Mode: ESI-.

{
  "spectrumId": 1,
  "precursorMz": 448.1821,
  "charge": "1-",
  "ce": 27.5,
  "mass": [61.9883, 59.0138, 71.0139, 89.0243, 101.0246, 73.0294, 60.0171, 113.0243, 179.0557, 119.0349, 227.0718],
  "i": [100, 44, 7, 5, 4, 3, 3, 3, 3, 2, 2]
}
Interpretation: Precursor ion composition C19H30NO11-; no structure assigned.
Peak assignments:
  59.0138: C2H3O2-
  71.0139: C3H3O2-
  89.0243: C3H5O3-

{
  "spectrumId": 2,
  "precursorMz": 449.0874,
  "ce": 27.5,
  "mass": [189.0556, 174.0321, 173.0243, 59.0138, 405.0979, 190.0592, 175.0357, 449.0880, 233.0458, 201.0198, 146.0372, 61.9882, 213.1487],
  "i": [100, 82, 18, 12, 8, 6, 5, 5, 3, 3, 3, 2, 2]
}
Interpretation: Unknown.

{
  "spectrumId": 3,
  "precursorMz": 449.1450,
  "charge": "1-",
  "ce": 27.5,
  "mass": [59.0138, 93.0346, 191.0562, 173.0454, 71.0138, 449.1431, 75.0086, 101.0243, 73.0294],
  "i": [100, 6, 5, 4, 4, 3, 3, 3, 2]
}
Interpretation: Ion formula probably C22H25O10-.
Peak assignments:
  59.0138: C2H3O2-
  93.0346: C6H5O-
  191.0562: C7H11O6-
  449.1431: C22H25O10- (precursor)

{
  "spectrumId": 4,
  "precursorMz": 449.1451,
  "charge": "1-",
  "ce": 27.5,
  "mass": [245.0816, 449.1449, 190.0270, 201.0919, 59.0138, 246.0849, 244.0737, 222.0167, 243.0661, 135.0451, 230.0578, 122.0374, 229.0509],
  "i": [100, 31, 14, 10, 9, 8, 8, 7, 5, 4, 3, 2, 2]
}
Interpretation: Ion C22H25O10-, likely [M-H]- of C22H26O10; structure open.
Peak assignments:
  59.0138: C2H3O2-
  190.0270: C10H6O4-•
  201.0919: C13H13O2-
  243.0661: C14H11O4-
  245.0816: C14H13O4-
  449.1449: C22H25O10- (precursor)

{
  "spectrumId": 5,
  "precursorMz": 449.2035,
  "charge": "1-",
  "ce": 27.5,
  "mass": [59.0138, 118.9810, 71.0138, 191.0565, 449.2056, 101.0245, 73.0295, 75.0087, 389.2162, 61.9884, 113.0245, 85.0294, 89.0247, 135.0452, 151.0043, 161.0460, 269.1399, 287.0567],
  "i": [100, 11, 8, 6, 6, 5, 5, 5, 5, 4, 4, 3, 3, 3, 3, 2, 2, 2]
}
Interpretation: Composition C20H33O11-; not identified further.
Peak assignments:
  59.0138: C2H3O2-
  71.0138: C3H3O2-
  73.0295: C3H5O2-
  75.0087: C2H3O3-
  101.0245: C4H5O3-
  191.0565: C7H11O6-
  449.2056: C20H33O11- (precursor)

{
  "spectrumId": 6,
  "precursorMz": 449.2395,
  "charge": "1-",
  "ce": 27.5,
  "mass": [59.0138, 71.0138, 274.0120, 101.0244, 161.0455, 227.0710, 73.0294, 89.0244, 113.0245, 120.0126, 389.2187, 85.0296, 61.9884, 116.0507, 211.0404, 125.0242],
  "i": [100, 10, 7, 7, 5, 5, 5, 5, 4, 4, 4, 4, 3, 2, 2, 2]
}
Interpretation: Composition C21H37O10-; not identified further.
Peak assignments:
  59.0138: C2H3O2-
  71.0138: C3H3O2-
  73.0294: C3H5O2-
  89.0244: C3H5O3-
  101.0244: C4H5O3-
  113.0245: C5H5O3-
  161.0455: C6H9O5-
  227.0710: C14H11O3-
  389.2187: C19H33O8- (loss of C2H4O2)
Ranked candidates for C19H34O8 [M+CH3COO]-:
  7-Megastigmene-3,6,9-triol 9-glucoside, CC(C=CC1(O)C(C)CC(O)CC1(C)C)OC1OC(CO)C(O)C(O)C1O, p=9%
  Rehmaionoside B, CC(O)C=CC1(O)C(C)(C)CCCC1(C)OC1OC(CO)C(O)C(O)C1O, p=4%
  other, p=87%

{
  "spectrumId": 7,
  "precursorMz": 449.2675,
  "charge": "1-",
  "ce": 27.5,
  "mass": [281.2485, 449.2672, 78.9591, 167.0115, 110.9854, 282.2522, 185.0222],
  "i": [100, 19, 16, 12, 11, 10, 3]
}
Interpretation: Ion C22H42O7P-, likely [M-H]- of C22H43O7P; structure open. Likely class: Glycerophospholipids.
Peak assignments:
  78.9591: O3P-
  110.9854: CH4O4P-
  167.0115: C4H8O5P-
  281.2485: C18H33O2- (loss of C4H9O5P)
  449.2672: C22H42O7P- (precursor)
Ranked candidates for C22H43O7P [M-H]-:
  CCCCCCCCC=CCCCCCCCC(=O)OCC(O)COP(=O)(O)OC, p=47%
  CCCCCCCCC=CCCCCCCCC(=O)OC(CO)COP(=O)(O)OC, p=17%
  (2-methoxy-3-phosphonooxypropyl) (Z)-octadec-9-enoate, CCCCCCCCC=CCCCCCCCC(=O)OCC(COP(=O)(O)O)OC, p=4%
  other, p=32%

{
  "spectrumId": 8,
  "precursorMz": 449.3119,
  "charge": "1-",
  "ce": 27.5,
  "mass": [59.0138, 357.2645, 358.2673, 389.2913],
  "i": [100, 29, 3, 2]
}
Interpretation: Formula only (level 4): ion C23H45O8-; adduct uncertain.
Peak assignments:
  59.0138: C2H3O2-
  357.2645: C20H37O5- (loss of C3H8O3)

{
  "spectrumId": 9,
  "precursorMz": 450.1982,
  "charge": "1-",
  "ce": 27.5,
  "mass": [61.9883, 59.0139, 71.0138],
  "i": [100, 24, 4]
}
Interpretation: Formula only (level 4): ion C19H32NO11-; adduct uncertain.
Peak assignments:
  59.0139: C2H3O2-

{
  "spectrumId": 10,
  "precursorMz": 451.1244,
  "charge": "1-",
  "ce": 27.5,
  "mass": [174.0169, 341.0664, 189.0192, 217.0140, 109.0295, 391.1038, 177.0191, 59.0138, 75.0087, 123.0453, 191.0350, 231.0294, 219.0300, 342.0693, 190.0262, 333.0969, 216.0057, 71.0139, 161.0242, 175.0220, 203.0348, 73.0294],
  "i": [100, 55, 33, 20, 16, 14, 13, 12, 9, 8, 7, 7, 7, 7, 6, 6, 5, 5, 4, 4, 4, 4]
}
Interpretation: Composition C21H23O11-; not identified further.
Peak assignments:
  59.0138: C2H3O2-
  71.0139: C3H3O2-
  75.0087: C2H3O3-
  109.0295: C6H5O2-
  123.0453: C7H7O2-
  161.0242: C9H5O3-
  174.0169: C6H6O6-•
  177.0191: C9H5O4-
  191.0350: C10H7O4-
  203.0348: C11H7O4-
  219.0300: C11H7O5-
  231.0294: C12H7O5-
  341.0664: C18H13O7- (loss of C3H10O4)
  391.1038: C19H19O9- (loss of C2H4O2)

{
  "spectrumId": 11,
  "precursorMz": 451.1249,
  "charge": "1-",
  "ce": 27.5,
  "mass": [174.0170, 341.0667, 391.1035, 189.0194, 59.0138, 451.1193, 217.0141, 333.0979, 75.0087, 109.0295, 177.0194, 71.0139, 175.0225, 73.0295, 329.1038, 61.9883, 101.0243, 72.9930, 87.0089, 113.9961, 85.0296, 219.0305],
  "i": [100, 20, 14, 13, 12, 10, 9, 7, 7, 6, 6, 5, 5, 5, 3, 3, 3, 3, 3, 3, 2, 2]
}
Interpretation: Composition C21H23O11-; not identified further.
Peak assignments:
  59.0138: C2H3O2-
  71.0139: C3H3O2-
  73.0295: C3H5O2-
  75.0087: C2H3O3-
  109.0295: C6H5O2-
  174.0170: C6H6O6-•
  177.0194: C9H5O4-
  333.0979: C17H17O7- (loss of C4H6O4)
  341.0667: C18H13O7- (loss of C3H10O4)
  391.1035: C19H19O9- (loss of C2H4O2)

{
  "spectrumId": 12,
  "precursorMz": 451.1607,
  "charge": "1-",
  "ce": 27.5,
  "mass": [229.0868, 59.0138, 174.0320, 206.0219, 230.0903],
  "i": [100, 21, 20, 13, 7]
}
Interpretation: Ion C22H27O10-, likely [M-H]- of C22H28O10; structure open.
Peak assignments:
  59.0138: C2H3O2-
  174.0320: C10H6O3-•
  206.0219: C10H6O5-•
  229.0868: C14H13O3-

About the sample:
Source given for the study: Ficus carica
MS platform: Q Exactive
Title: Reference metabolome of Ficus carica, several tissues, redundant spectra removed
